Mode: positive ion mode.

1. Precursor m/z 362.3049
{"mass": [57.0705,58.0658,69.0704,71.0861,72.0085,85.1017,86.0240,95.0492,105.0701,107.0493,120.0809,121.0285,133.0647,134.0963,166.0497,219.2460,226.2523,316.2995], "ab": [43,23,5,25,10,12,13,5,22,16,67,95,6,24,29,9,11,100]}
The ion is C23H40NO2+. Confidence 1.00. tR 5.8 min.
Peak formulas, by exact mass: 57.0705: C4H9+; 58.0658: C3H8N+; 69.0704: C5H9+; 71.0861: C5H11+; 72.0085: C2H2NO2+; 85.1017: C6H13+; 86.0240: C3H4NO2+; 95.0492: C6H7O+; 105.0701: C8H9+; 107.0493: C7H7O+; 120.0809: C8H10N+; 121.0285: C7H5O2+; 133.0647: C9H9O+; 134.0963: C9H12N+; 226.2523: C15H32N+ (loss of C8H8O2); 316.2995: C22H38N+ (loss of CH2O2)

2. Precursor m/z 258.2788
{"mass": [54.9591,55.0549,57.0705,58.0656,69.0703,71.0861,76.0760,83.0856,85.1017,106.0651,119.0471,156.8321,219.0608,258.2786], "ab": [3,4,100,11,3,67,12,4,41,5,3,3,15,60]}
Ion C16H36NO+, likely [M+H]+ of C16H35NO; structure open. Confidence 0.97. tR 6.1 min.
Peak formulas, by exact mass: 57.0705: C4H9+; 58.0656: C3H8N+; 71.0861: C5H11+ (loss of C11H25NO); 76.0760: C3H10NO+ (loss of C13H26); 85.1017: C6H13+ (loss of C10H23NO); 258.2786: precursor

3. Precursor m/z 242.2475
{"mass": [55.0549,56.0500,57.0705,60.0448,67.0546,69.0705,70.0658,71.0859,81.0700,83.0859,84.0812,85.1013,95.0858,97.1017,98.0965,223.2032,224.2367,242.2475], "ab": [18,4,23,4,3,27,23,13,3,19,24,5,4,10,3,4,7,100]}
Ion C15H32NO+, likely [M+H]+ of C15H31NO; structure open. Confidence 0.93. tR 6.0 min.
Peak formulas, by exact mass: 55.0549: C4H7+ (loss of C11H25NO); 56.0500: C3H6N+ (loss of C12H26O); 57.0705: C4H9+ (loss of C11H23NO); 60.0448: C2H6NO+ (loss of C13H26); 67.0546: C5H7+ (loss of C10H25NO); 69.0705: C5H9+ (loss of C10H23NO); 70.0658: C4H8N+ (loss of C11H24O); 71.0859: C5H11+ (loss of C10H21NO); 81.0700: C6H9+ (loss of C9H23NO); 83.0859: C6H11+ (loss of C9H21NO); 84.0812: C5H10N+ (loss of C10H22O); 85.1013: C6H13+ (loss of C9H19NO); 95.0858: C7H11+ (loss of C8H21NO); 97.1017: C7H13+ (loss of C8H19NO); 98.0965: C6H12N+ (loss of C9H20O); 224.2367: C15H30N+ (loss of H2O); 242.2475: precursor

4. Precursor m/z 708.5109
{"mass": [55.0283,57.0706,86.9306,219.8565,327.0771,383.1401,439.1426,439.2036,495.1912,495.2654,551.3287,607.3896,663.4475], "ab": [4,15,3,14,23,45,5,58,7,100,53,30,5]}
No annotation. tR 5.9 min.

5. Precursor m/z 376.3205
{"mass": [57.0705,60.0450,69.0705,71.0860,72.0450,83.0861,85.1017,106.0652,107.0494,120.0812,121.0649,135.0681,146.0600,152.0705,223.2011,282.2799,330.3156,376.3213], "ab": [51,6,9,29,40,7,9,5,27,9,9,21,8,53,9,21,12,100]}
The ion is C24H42NO2+. Confidence 0.99. tR 6.0 min.
Peak formulas, by exact mass: 57.0705: C4H9+; 60.0450: C2H6NO+; 69.0705: C5H9+; 71.0860: C5H11+; 72.0450: C3H6NO+; 83.0861: C6H11+; 85.1017: C6H13+; 106.0652: C7H8N+; 107.0494: C7H7O+; 120.0812: C8H10N+; 121.0649: C8H9O+; 135.0681: C8H9NO+•; 146.0600: C9H8NO+; 152.0705: C8H10NO2+; 282.2799: C18H36NO+ (loss of C6H6O); 330.3156: C23H40N+ (loss of CH2O2); 376.3213: precursor

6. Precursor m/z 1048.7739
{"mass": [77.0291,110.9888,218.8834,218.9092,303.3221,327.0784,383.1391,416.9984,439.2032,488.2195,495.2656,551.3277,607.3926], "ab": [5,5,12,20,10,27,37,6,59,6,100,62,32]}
No confident match or formula. tR 6.1 min.

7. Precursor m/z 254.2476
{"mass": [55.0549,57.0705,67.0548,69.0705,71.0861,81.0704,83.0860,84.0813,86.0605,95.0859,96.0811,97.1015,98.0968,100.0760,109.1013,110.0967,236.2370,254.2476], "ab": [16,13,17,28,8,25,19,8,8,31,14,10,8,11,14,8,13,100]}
The ion is C16H32NO+. Confidence 1.00. tR 6.0 min.
Peak formulas, by exact mass: 55.0549: C4H7+ (loss of C12H25NO); 57.0705: C4H9+ (loss of C12H23NO); 67.0548: C5H7+ (loss of C11H25NO); 69.0705: C5H9+ (loss of C11H23NO); 71.0861: C5H11+ (loss of C11H21NO); 81.0704: C6H9+ (loss of C10H23NO); 83.0860: C6H11+ (loss of C10H21NO); 84.0813: C5H10N+ (loss of C11H22O); 86.0605: C4H8NO+ (loss of C12H24); 95.0859: C7H11+ (loss of C9H21NO); 96.0811: C6H10N+ (loss of C10H22O); 97.1015: C7H13+ (loss of C9H19NO); 98.0968: C6H12N+ (loss of C10H20O); 100.0760: C5H10NO+ (loss of C11H22); 109.1013: C8H13+ (loss of C8H19NO); 110.0967: C7H12N+ (loss of C9H20O); 236.2370: C16H30N+ (loss of H2O); 254.2476: precursor

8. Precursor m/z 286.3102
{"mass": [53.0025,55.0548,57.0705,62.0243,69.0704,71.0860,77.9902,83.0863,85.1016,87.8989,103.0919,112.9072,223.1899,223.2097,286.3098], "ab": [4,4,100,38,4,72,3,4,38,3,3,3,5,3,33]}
The ion is C18H40NO+. Confidence 1.00. tR 6.0 min.
Peak formulas, by exact mass: 55.0548: C4H7+; 57.0705: C4H9+; 71.0860: C5H11+; 85.1016: C6H13+; 286.3098: precursor

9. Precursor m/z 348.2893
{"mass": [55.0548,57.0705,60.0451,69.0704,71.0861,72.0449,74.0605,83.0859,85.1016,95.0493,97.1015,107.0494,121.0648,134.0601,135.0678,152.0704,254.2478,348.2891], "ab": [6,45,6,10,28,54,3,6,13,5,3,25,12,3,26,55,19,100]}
The ion is C22H38NO2+. Confidence 1.00. tR 5.7 min.
Peak formulas, by exact mass: 55.0548: C4H7+; 57.0705: C4H9+; 60.0451: C2H6NO+; 69.0704: C5H9+; 71.0861: C5H11+; 72.0449: C3H6NO+; 74.0605: C3H8NO+; 83.0859: C6H11+; 85.1016: C6H13+; 95.0493: C6H7O+; 97.1015: C7H13+; 107.0494: C7H7O+; 121.0648: C8H9O+; 134.0601: C8H8NO+; 135.0678: C8H9NO+•; 152.0704: C8H10NO2+ (loss of C14H28); 254.2478: C16H32NO+ (loss of C6H6O); 348.2891: precursor

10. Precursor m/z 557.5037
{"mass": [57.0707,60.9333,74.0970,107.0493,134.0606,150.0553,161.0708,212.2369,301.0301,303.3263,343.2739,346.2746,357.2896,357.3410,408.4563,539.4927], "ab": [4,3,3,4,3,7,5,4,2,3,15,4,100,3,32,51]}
Best ion formula, uncertain: C36H65N2O2+. Confidence 0.64. tR 5.9 min.
Peak formulas, by exact mass: 107.0493: C7H7O+; 150.0553: C8H8NO2+; 161.0708: C9H9N2O+; 212.2369: C14H30N+; 343.2739: C22H35N2O+; 346.2746: C22H36NO2+; 357.2896: C23H37N2O+; 408.4563: C28H58N+ (loss of C8H7NO2); 539.4927: C36H63N2O+ (loss of H2O)

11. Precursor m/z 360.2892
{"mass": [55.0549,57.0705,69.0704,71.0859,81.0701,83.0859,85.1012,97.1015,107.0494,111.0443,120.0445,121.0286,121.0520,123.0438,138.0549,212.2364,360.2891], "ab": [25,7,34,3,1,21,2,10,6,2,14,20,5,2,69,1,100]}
The ion is C23H38NO2+. Confidence 0.99. tR 5.9 min.
Peak formulas, by exact mass: 55.0549: C4H7+; 57.0705: C4H9+; 69.0704: C5H9+; 71.0859: C5H11+; 83.0859: C6H11+; 97.1015: C7H13+; 107.0494: C7H7O+; 120.0445: C7H6NO+; 121.0286: C7H5O2+; 138.0549: C7H8NO2+; 360.2891: precursor

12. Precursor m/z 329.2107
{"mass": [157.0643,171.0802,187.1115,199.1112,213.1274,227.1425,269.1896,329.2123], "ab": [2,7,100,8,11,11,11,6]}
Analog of 1,4a-dimethyl-9-oxo-7-propan-2-yl-3,4,10,10a-tetrahydro-2H-phenanthrene-1-carboxylic acid (CC(C)c1ccc2c(c1)C(=O)CC1C(C)(C(=O)O)CCCC21C); mass difference +14.0157, +CH2. That gives C21H28O3 ([M+H]+). Most simply one more CH2 (methylated form or homolog), position undetermined. The scaffold is a hypothesis. tR 5.8 min.
Peak formulas, by exact mass: 157.0643: C11H9O+ (loss of C10H20O2); 171.0802: C12H11O+ (loss of C9H18O2); 187.1115: C13H15O+ (loss of C8H14O2); 199.1112: C14H15O+ (loss of C7H14O2); 213.1274: C15H17O+ (loss of C6H12O2); 227.1425: C16H19O+ (loss of C5H10O2); 269.1896: C19H25O+ (loss of C2H4O2); 329.2123: precursor

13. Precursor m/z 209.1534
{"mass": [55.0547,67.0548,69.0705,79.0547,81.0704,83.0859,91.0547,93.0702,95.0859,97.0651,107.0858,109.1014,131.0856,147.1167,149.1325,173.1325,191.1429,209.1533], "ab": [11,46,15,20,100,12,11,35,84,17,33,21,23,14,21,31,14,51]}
The ion is C13H21O2+. Confidence 0.99. tR 6.1 min.
Peak formulas, by exact mass: 55.0547: C4H7+ (loss of C9H14O2); 67.0548: C5H7+ (loss of C8H14O2); 69.0705: C5H9+ (loss of C8H12O2); 79.0547: C6H7+ (loss of C7H14O2); 81.0704: C6H9+ (loss of C7H12O2); 83.0859: C6H11+ (loss of C7H10O2); 91.0547: C7H7+ (loss of C6H14O2); 93.0702: C7H9+ (loss of C6H12O2); 95.0859: C7H11+ (loss of C6H10O2); 97.0651: C6H9O+ (loss of C7H12O); 107.0858: C8H11+ (loss of C5H10O2); 109.1014: C8H13+ (loss of C5H8O2); 131.0856: C10H11+ (loss of C3H10O2); 147.1167: C11H15+ (loss of C2H6O2); 149.1325: C11H17+ (loss of C2H4O2); 173.1325: C13H17+ (loss of 2 H2O); 191.1429: C13H19O+ (loss of H2O); 209.1533: precursor

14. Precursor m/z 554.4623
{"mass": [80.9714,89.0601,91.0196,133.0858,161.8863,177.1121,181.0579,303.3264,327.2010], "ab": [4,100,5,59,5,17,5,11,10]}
Ion C29H64NO8+, likely [M+NH4]+ of C29H60O8; structure open. Confidence 0.97. tR 5.8 min.
Peak formulas, by exact mass: 327.2010: C14H31O8+
Structure candidates for C29H60O8 [M+NH4]+, most likely first: CCCCCCCCCCCCCCCOCCOCCOCCOCCOCCOCCOCCO: 0.24; CCCCCCCCCCCCCC(C)OCCOCCOCCOCCOCCOCCOCCO (in silico): 0.06; something else: 0.70

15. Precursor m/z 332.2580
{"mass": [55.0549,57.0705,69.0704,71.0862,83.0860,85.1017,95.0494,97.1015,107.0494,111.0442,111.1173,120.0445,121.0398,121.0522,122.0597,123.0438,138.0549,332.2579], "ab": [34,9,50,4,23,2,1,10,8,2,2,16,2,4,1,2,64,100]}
The ion is C21H34NO2+. Confidence 1.00. tR 5.7 min.
Peak formulas, by exact mass: 55.0549: C4H7+; 57.0705: C4H9+; 69.0704: C5H9+; 71.0862: C5H11+; 83.0860: C6H11+; 97.1015: C7H13+; 107.0494: C7H7O+; 120.0445: C7H6NO+; 138.0549: C7H8NO2+ (loss of C14H26); 332.2579: precursor

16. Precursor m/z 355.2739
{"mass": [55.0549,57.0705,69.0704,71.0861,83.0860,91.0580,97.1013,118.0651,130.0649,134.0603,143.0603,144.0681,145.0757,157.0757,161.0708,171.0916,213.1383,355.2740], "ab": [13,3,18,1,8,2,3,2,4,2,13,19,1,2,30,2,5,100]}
Best ion formula, uncertain: C23H35N2O+. Confidence 0.51. tR 5.8 min.
Peak formulas, by exact mass: 55.0549: C4H7+; 57.0705: C4H9+; 69.0704: C5H9+; 71.0861: C5H11+; 83.0860: C6H11+; 97.1013: C7H13+; 118.0651: C8H8N+; 130.0649: C9H8N+; 134.0603: C8H8NO+; 143.0603: C9H7N2+; 144.0681: C9H8N2+•; 145.0757: C9H9N2+; 157.0757: C10H9N2+ (loss of C13H26O); 161.0708: C9H9N2O+ (loss of C14H26); 171.0916: C11H11N2+ (loss of C12H24O); 213.1383: C14H17N2+ (loss of C9H18O); 355.2740: precursor

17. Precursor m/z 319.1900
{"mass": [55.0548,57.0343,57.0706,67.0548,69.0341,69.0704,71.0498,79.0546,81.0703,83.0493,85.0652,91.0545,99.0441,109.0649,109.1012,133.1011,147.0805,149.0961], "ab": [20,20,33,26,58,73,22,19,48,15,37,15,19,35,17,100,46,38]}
Ion C19H27O4+, likely [M+H]+ of C19H26O4; structure open. Confidence 0.91. tR 6.1 min.
Peak formulas, by exact mass: 55.0548: C4H7+; 57.0343: C3H5O+; 57.0706: C4H9+; 67.0548: C5H7+; 69.0341: C4H5O+; 69.0704: C5H9+; 71.0498: C4H7O+; 79.0546: C6H7+; 81.0703: C6H9+; 83.0493: C5H7O+; 85.0652: C5H9O+; 91.0545: C7H7+; 99.0441: C5H7O2+; 109.0649: C7H9O+; 109.1012: C8H13+; 133.1011: C10H13+ (loss of C9H14O4); 147.0805: C10H11O+ (loss of C9H16O3); 149.0961: C10H13O+ (loss of C9H14O3)

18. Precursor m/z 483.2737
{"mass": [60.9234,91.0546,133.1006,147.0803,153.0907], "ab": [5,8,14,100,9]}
The ion is C29H39O6+. Confidence 0.97. tR 6.0 min.
Peak formulas, by exact mass: 91.0546: C7H7+; 133.1006: C10H13+; 147.0803: C10H11O+; 153.0907: C9H13O2+

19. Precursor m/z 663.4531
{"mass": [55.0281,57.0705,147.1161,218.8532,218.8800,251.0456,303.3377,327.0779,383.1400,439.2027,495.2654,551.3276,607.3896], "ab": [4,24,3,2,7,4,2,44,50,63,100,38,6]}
No confident match or formula. tR 5.8 min.

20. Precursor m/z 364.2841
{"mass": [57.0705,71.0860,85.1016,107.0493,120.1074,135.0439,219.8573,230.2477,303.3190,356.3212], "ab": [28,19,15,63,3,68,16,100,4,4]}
The ion is C22H38NO3+. Confidence 0.99. tR 6.0 min.
Peak formulas, by exact mass: 57.0705: C4H9+; 71.0860: C5H11+; 85.1016: C6H13+; 107.0493: C7H7O+; 135.0439: C8H7O2+; 230.2477: C14H32NO+ (loss of C8H6O2)

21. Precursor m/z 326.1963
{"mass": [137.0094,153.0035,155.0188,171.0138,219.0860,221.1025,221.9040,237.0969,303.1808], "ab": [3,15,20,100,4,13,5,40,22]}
Unknown. tR 5.6 min.

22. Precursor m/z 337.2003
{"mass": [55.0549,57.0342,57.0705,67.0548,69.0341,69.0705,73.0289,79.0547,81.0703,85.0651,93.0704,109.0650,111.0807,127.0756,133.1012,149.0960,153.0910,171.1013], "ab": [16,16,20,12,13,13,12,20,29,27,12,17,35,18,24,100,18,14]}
Ion C19H29O5+, likely [M+H]+ of C19H28O5; structure open. Confidence 0.93. tR 5.8 min.
Peak formulas, by exact mass: 55.0549: C4H7+; 57.0342: C3H5O+; 57.0705: C4H9+; 67.0548: C5H7+; 69.0341: C4H5O+; 69.0705: C5H9+; 73.0289: C3H5O2+; 79.0547: C6H7+; 81.0703: C6H9+; 85.0651: C5H9O+; 93.0704: C7H9+; 109.0650: C7H9O+; 111.0807: C7H11O+; 127.0756: C7H11O2+; 133.1012: C10H13+; 149.0960: C10H13O+ (loss of C9H16O4); 153.0910: C9H13O2+ (loss of C10H16O3); 171.1013: C9H15O3+ (loss of C10H14O2)

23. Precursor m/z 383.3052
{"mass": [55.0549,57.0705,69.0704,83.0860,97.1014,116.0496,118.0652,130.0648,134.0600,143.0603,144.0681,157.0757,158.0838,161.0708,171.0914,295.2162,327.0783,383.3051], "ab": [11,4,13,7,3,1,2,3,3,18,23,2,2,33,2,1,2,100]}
Ion C25H39N2O+; neutral C25H38N2O, RDBE 8; structure open. tR 6.0 min.
Peak formulas, by exact mass: 55.0549: C4H7+; 57.0705: C4H9+; 69.0704: C5H9+; 83.0860: C6H11+; 97.1014: C7H13+; 116.0496: C8H6N+; 118.0652: C8H8N+; 130.0648: C9H8N+; 134.0600: C8H8NO+; 143.0603: C9H7N2+; 144.0681: C9H8N2+•; 157.0757: C10H9N2+; 161.0708: C9H9N2O+; 171.0914: C11H11N2+; 383.3051: precursor

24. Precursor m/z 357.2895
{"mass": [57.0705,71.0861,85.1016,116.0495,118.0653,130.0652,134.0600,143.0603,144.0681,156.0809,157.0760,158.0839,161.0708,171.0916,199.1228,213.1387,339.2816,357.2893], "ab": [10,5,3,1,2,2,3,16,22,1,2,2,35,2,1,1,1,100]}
Best ion formula, uncertain: C23H37N2O+. Confidence 0.65. tR 5.9 min.
Peak formulas, by exact mass: 57.0705: C4H9+; 71.0861: C5H11+; 85.1016: C6H13+; 118.0653: C8H8N+; 130.0652: C9H8N+; 134.0600: C8H8NO+; 143.0603: C9H7N2+; 144.0681: C9H8N2+•; 157.0760: C10H9N2+; 161.0708: C9H9N2O+ (loss of C14H28); 171.0916: C11H11N2+ (loss of C12H26O); 357.2893: precursor

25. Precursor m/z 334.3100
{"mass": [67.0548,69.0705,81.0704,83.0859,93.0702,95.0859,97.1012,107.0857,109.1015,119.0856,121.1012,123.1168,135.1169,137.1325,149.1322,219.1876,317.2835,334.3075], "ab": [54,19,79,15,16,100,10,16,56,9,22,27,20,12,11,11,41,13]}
The ion is C22H40NO+. Likely class: Fatty Acyls. Confidence 1.00. tR 6.1 min.
Peak formulas, by exact mass: 67.0548: C5H7+; 69.0705: C5H9+; 81.0704: C6H9+; 83.0859: C6H11+; 93.0702: C7H9+; 95.0859: C7H11+; 97.1012: C7H13+; 107.0857: C8H11+; 109.1015: C8H13+; 119.0856: C9H11+; 121.1012: C9H13+; 123.1168: C9H15+; 135.1169: C10H15+ (loss of C12H25NO); 137.1325: C10H17+ (loss of C12H23NO); 149.1322: C11H17+ (loss of C11H23NO); 317.2835: C22H37O+ (loss of NH3); 334.3075: precursor

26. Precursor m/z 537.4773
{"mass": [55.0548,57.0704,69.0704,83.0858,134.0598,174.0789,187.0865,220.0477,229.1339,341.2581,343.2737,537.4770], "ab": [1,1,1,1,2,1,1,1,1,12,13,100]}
Best ion formula, uncertain: C36H61N2O+. This ion alone may not settle the call. Confidence 0.59. tR 5.8 min.
Peak formulas, by exact mass: 55.0548: C4H7+; 57.0704: C4H9+; 69.0704: C5H9+; 83.0858: C6H11+; 134.0598: C8H8NO+; 187.0865: C11H11N2O+; 229.1339: C14H17N2O+; 341.2581: C22H33N2O+ (loss of C14H28); 343.2737: C22H35N2O+ (loss of C14H26); 537.4770: precursor

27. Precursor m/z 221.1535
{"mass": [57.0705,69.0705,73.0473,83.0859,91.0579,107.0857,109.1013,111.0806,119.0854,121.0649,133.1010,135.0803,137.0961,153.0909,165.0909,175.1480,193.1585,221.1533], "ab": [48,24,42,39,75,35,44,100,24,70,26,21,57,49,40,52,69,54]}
The ion is C14H21O2+. Confidence 1.00. tR 5.7 min.
Peak formulas, by exact mass: 57.0705: C4H9+ (loss of C10H12O2); 69.0705: C5H9+ (loss of C9H12O2); 83.0859: C6H11+ (loss of C8H10O2); 107.0857: C8H11+ (loss of C6H10O2); 109.1013: C8H13+ (loss of C6H8O2); 111.0806: C7H11O+ (loss of C7H10O); 119.0854: C9H11+ (loss of C5H10O2); 121.0649: C8H9O+ (loss of C6H12O); 133.1010: C10H13+ (loss of C4H8O2); 135.0803: C9H11O+ (loss of C5H10O); 137.0961: C9H13O+ (loss of C5H8O); 153.0909: C9H13O2+ (loss of C5H8); 165.0909: C10H13O2+ (loss of C4H8); 175.1480: C13H19+ (loss of CH2O2); 193.1585: C13H21O+ (loss of CO); 221.1533: precursor

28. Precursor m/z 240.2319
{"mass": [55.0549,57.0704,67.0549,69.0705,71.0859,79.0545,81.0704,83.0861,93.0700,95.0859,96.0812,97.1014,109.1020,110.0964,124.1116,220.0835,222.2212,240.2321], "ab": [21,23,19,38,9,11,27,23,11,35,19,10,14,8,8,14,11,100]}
The ion is C15H30NO+. Confidence 0.99. tR 5.9 min.
Peak formulas, by exact mass: 55.0549: C4H7+ (loss of C11H23NO); 57.0704: C4H9+ (loss of C11H21NO); 67.0549: C5H7+ (loss of C10H23NO); 69.0705: C5H9+ (loss of C10H21NO); 71.0859: C5H11+ (loss of C10H19NO); 79.0545: C6H7+ (loss of C9H23NO); 81.0704: C6H9+ (loss of C9H21NO); 83.0861: C6H11+ (loss of C9H19NO); 93.0700: C7H9+ (loss of C8H21NO); 95.0859: C7H11+ (loss of C8H19NO); 96.0812: C6H10N+ (loss of C9H20O); 97.1014: C7H13+ (loss of C8H17NO); 109.1020: C8H13+ (loss of C7H17NO); 110.0964: C7H12N+ (loss of C8H18O); 124.1116: C8H14N+ (loss of C7H16O); 222.2212: C15H28N+ (loss of H2O); 240.2321: precursor

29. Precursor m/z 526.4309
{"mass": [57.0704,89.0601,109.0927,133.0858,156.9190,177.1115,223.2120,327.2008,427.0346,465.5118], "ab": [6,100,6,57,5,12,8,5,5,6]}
Ion C27H60NO8+, likely [M+NH4]+ of C27H56O8; structure open. Likely class: Organooxygen compounds. Confidence 0.95. tR 5.8 min.
Peak formulas, by exact mass: 57.0704: C4H9+; 327.2008: C14H31O8+ (loss of C13H29N)
Structure candidates for C27H56O8 [M+NH4]+, most likely first: CCCCCCCCCCCCCOCCOCCOCCOCCOCCOCCOCCO: 0.19; CCCCCCCCCCCC(C)OCCOCCOCCOCCOCCOCCOCCO (in silico): 0.10; something else: 0.71

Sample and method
Species: Pseudomonas donghuensis
MS platform: Q Exactive HF
Study design: Non-targeted metabolomics compares Pseudomonas donghuensis SVBP6 wild type with a mutant strain, sampled at different growth phases, to find a fungistatic metabolite. Medium-only controls and blanks are included.
Genotype: wild type
Strain: SVBP6
Project: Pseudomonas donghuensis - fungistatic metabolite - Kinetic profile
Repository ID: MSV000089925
